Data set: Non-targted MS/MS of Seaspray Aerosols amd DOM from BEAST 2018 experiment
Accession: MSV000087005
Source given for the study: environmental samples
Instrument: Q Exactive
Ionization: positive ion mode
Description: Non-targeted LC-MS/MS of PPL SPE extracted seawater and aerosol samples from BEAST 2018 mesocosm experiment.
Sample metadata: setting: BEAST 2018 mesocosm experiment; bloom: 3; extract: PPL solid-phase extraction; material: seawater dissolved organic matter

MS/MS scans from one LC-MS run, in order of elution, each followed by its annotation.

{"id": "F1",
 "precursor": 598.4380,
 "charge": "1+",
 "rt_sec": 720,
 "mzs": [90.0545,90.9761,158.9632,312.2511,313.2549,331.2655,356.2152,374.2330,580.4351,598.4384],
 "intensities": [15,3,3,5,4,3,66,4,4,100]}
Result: Unassigned.

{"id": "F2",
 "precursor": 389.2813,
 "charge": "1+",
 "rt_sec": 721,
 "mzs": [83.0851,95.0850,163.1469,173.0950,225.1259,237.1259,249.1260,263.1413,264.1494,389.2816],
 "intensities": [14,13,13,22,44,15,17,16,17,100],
 "ion": ["C6H11+","C7H11+","C12H19+","C12H13O+","C16H17O+","C17H17O+","C18H17O+","C19H19O+","C19H20O+•","C28H37O+ precursor"]}
Result: Level 4: C28H37O+.

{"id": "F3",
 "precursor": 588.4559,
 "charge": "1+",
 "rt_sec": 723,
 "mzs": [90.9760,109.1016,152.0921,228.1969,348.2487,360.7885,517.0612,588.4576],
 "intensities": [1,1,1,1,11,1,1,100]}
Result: Unknown.

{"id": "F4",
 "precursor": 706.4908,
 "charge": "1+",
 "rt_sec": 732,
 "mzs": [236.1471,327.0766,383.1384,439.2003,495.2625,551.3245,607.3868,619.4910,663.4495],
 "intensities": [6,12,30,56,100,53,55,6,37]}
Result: No annotation.

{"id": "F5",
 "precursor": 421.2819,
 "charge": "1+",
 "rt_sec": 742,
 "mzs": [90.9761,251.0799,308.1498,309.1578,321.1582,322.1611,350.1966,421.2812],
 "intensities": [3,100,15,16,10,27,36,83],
 "ion": ["","C15H11N2O2+","C19H20N2O2+•","C19H21N2O2+","C20H21N2O2+","","C22H26N2O2+•","C27H37N2O2+ precursor"]}
Result: Ion C27H37N2O2+, likely [M+H]+ of C27H36N2O2; structure open. Class: Anthracenes.
Possible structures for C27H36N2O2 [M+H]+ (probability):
  CCCCCCCCNc1ccc(NCCCCC)c2c1C(=O)c1ccccc1C2=O (in silico) 0.14
  1-(2-ethylhexylamino)-4-(pentylamino)anthracene-9,10-dione, CCCCCNc1ccc(NCC(CC)CCCC)c2c1C(=O)c1ccccc1C2=O 0.06
  CCCCC(CC)CNc1ccc(NCCC(C)C)c2c1C(=O)c1ccccc1C2=O 0.04
  none of these 0.76

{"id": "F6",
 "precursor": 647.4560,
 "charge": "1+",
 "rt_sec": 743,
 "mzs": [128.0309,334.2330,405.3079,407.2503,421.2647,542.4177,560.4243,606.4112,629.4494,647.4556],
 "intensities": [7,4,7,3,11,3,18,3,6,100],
 "ion": ["C3H7NNaO3+","C18H33NNaO3+","C24H41N2O3+","C22H35N2O5+","C21H38N2NaO5+","C34H56NO4+","C32H59NNaO5+ (C3H5NO2 lost)","","","C35H64N2NaO7+ precursor"]}
Result: Ion C35H64N2NaO7+, likely [M+Na]+ of C35H64N2O7; structure open. Class: Carboxylic acids and derivatives.
Possible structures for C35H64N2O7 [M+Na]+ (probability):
  CCCCC=CCCCCCCCC(=O)OC(CCCCCCCC)CCCCCCC(=O)NCC(=O)NC(CO)C(=O)O 0.22
  CC(C)CCCCCCCC=CCCC(=O)OC(CCCCCCCCCC(C)C)CC(=O)NCC(=O)NC(CO)C(=O)O (in silico) 0.09
  CCCCCC=CCCCCCCCC(=O)OC(CCCCCCC)CCCCCCC(=O)NCC(=O)NC(CO)C(=O)O 0.05
  none of these 0.64

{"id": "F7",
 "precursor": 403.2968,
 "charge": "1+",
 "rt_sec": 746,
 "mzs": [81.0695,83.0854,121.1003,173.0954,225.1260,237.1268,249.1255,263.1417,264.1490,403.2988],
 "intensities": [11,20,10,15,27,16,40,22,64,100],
 "ion": ["C6H9+","C6H11+","C9H13+","C12H13O+","C16H17O+","C17H17O+","C18H17O+","C19H19O+","C19H20O+•","C29H39O+ precursor"]}
Result: The ion is best explained as C29H39O+.

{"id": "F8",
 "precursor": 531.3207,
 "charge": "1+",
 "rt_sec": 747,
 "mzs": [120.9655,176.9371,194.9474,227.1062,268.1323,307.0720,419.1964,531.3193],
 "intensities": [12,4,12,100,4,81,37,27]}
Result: Unassigned.
